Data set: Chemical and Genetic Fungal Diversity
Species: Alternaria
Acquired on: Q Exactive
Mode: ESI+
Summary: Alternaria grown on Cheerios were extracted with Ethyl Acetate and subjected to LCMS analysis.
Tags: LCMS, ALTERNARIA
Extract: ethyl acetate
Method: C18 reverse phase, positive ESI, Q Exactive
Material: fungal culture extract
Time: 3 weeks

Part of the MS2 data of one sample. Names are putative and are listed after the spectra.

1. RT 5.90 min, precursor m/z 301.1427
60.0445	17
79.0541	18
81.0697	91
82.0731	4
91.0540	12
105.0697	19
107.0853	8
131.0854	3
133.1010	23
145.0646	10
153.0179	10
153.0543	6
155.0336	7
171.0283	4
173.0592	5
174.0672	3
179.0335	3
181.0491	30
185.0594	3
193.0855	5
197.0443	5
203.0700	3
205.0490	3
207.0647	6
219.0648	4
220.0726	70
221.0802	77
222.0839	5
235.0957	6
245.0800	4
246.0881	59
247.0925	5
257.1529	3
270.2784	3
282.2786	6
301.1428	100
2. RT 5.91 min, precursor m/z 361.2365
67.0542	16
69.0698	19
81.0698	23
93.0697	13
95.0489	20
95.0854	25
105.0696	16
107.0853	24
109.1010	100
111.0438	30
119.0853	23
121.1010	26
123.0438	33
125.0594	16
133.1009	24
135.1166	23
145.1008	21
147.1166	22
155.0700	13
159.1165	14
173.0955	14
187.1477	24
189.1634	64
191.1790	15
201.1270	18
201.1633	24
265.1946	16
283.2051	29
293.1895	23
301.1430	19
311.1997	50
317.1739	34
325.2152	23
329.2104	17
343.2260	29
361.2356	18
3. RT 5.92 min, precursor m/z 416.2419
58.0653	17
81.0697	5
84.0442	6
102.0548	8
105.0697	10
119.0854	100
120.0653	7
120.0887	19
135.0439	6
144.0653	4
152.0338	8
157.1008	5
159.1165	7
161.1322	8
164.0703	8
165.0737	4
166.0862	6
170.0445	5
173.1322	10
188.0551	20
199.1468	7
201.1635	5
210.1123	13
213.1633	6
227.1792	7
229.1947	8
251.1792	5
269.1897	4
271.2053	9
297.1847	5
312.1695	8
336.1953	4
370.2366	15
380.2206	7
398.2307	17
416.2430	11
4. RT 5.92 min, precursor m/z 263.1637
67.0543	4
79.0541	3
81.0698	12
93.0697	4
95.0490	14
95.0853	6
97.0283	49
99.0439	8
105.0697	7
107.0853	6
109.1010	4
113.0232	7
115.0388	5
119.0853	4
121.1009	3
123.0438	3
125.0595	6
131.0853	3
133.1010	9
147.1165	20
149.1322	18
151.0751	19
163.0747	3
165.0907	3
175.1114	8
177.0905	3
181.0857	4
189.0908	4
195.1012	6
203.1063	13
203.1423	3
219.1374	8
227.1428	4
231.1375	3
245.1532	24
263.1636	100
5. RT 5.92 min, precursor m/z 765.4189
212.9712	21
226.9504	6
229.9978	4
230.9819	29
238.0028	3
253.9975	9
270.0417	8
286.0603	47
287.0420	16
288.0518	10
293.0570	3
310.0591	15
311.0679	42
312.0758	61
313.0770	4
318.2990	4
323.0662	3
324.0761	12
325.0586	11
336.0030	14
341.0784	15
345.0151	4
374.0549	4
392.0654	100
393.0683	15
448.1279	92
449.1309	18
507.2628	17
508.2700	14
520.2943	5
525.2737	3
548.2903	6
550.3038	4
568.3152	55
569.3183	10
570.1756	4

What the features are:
1 (301.1427): The ion is C18H21O4+. Estimated probability 0.94.
Annotated peaks: 79.0541 C6H7+; 81.0697 C6H9+; 91.0540 C7H7+; 105.0697 C8H9+ (C10H12O4 lost); 107.0853 C8H11+ (C10H10O4 lost); 133.1010 C10H13+ (C8H8O4 lost); 145.0646 C10H9O+ (C8H12O3 lost); 153.0179 C7H5O4+ (C11H16 lost); 153.0543 C8H9O3+ (C10H12O lost); 155.0336 C7H7O4+ (C11H14 lost); 173.0592 C11H9O2+ (C7H12O2 lost); 181.0491 C9H9O4+ (C9H12 lost); 193.0855 C11H13O3+ (C7H8O lost); 207.0647 C11H11O4+ (C7H10 lost); 219.0648 C12H11O4+ (C6H10 lost); 220.0726 C12H12O4+•; 221.0802 C12H13O4+ (C6H8 lost); 235.0957 C13H15O4+ (C5H6 lost); 245.0800 C14H13O4+ (C4H8 lost); 246.0881 C14H14O4+•; 301.1428 precursor
2 (361.2365): The ion is C22H33O4+. Likely class: Prenol lipids.
Annotated peaks: 67.0542 C5H7+; 69.0698 C5H9+; 81.0698 C6H9+; 93.0697 C7H9+; 95.0489 C6H7O+; 95.0854 C7H11+; 105.0696 C8H9+; 107.0853 C8H11+; 109.1010 C8H13+; 111.0438 C6H7O2+; 119.0853 C9H11+; 121.1010 C9H13+; 123.0438 C7H7O2+; 125.0594 C7H9O2+; 133.1009 C10H13+; 135.1166 C10H15+; 145.1008 C11H13+; 147.1166 C11H15+; 155.0700 C8H11O3+; 159.1165 C12H15+; 173.0955 C12H13O+ (C10H20O3 lost); 187.1477 C14H19+ (C8H14O4 lost); 189.1634 C14H21+ (C8H12O4 lost); 191.1790 C14H23+ (C8H10O4 lost); 201.1270 C14H17O+ (C8H16O3 lost); 201.1633 C15H21+ (C7H12O4 lost); 265.1946 C20H25+ (C2H8O4 lost); 283.2051 C20H27O+ (C2H6O3 lost); 293.1895 C21H25O+ (CH8O3 lost); 311.1997 C21H27O2+ (CH6O2 lost); 317.1739 C19H25O4+ (C3H8 lost); 325.2152 C22H29O2+ (2 H2O lost); 329.2104 C21H29O3+ (CH4O lost); 343.2260 C22H31O3+ (H2O lost); 361.2356 precursor
3 (416.2419): Likely formula C24H33NO5 ([M+H]+, ion C24H34NO5+). Estimated probability 0.88.
Annotated peaks: 58.0653 C3H8N+; 81.0697 C6H9+; 84.0442 C4H6NO+; 102.0548 C4H8NO2+; 105.0697 C8H9+; 119.0854 C9H11+; 120.0653 C4H10NO3+; 135.0439 C8H7O2+; 152.0338 C7H6NO3+; 157.1008 C12H13+; 159.1165 C12H15+; 161.1322 C12H17+; 164.0703 C9H10NO2+; 166.0862 C9H12NO2+; 170.0445 C7H8NO4+; 173.1322 C13H17+; 188.0551 C7H10NO5+; 199.1468 C15H19+; 201.1635 C15H21+; 210.1123 C11H16NO3+; 213.1633 C16H21+; 227.1792 C17H23+ (C7H11NO5 lost); 229.1947 C17H25+ (C7H9NO5 lost); 251.1792 C19H23+ (C5H11NO5 lost); 269.1897 C19H25O+ (C5H9NO4 lost); 271.2053 C19H27O+ (C5H7NO4 lost); 297.1847 C20H25O2+ (C4H9NO3 lost); 336.1953 C22H26NO2+ (C2H8O3 lost); 370.2366 C23H32NO3+ (CH2O2 lost); 380.2206 C24H30NO3+ (2 H2O lost); 398.2307 C24H32NO4+ (H2O lost); 416.2430 precursor
4 (263.1637): Likely formula C16H22O3 ([M+H]+, ion C16H23O3+).
Annotated peaks: 67.0543 C5H7+ (C11H16O3 lost); 79.0541 C6H7+ (C10H16O3 lost); 81.0698 C6H9+ (C10H14O3 lost); 93.0697 C7H9+ (C9H14O3 lost); 95.0490 C6H7O+ (C10H16O2 lost); 95.0853 C7H11+ (C9H12O3 lost); 97.0283 C5H5O2+ (C11H18O lost); 99.0439 C5H7O2+ (C11H16O lost); 105.0697 C8H9+ (C8H14O3 lost); 107.0853 C8H11+ (C8H12O3 lost); 109.1010 C8H13+ (C8H10O3 lost); 113.0232 C5H5O3+ (C11H18 lost); 115.0388 C5H7O3+ (C11H16 lost); 119.0853 C9H11+ (C7H12O3 lost); 121.1009 C9H13+ (C7H10O3 lost); 123.0438 C7H7O2+ (C9H16O lost); 125.0595 C7H9O2+ (C9H14O lost); 131.0853 C10H11+ (C6H12O3 lost); 133.1010 C10H13+ (C6H10O3 lost); 147.1165 C11H15+ (C5H8O3 lost); 149.1322 C11H17+ (C5H6O3 lost); 151.0751 C9H11O2+ (C7H12O lost); 163.0747 C10H11O2+ (C6H12O lost); 165.0907 C10H13O2+ (C6H10O lost); 175.1114 C12H15O+ (C4H8O2 lost); 177.0905 C11H13O2+ (C5H10O lost); 181.0857 C10H13O3+ (C6H10 lost); 189.0908 C12H13O2+ (C4H10O lost); 195.1012 C11H15O3+ (C5H8 lost); 203.1063 C13H15O2+ (C3H8O lost); 203.1423 C14H19O+ (C2H4O2 lost); 219.1374 C14H19O2+ (C2H4O lost); 227.1428 C16H19O+ (2 H2O lost); 231.1375 C15H19O2+ (CH4O lost); 245.1532 C16H21O2+ (H2O lost); 263.1636 precursor
5 (765.4189): Unassigned.
